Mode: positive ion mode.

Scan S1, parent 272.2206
m/z 175.1474 1000 C13H19+ / 95.0852 910 C7H11+ / 240.1951 835 C14H26NO2+ / 193.1578 678 C13H21O+ / 109.1009 661 C8H13+ / 211.1685 324 C13H23O2+ / 195.1371 321 C12H19O2+ / 97.1009 310 C7H13+ / 81.0699 302 C6H9+ / 83.0854 294 C6H11+
Assignment: The ion is C15H30NO3+. RT 585 s.

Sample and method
Source given for the study: environmental samples
Instrument: Q Exactive
Material: soil dissolved organic matter
Extract: solid phase extraction (PPL), methanol
Setting: Amazon rain-forest soil
Method: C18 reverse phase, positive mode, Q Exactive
Title: Soil DOM
MassIVE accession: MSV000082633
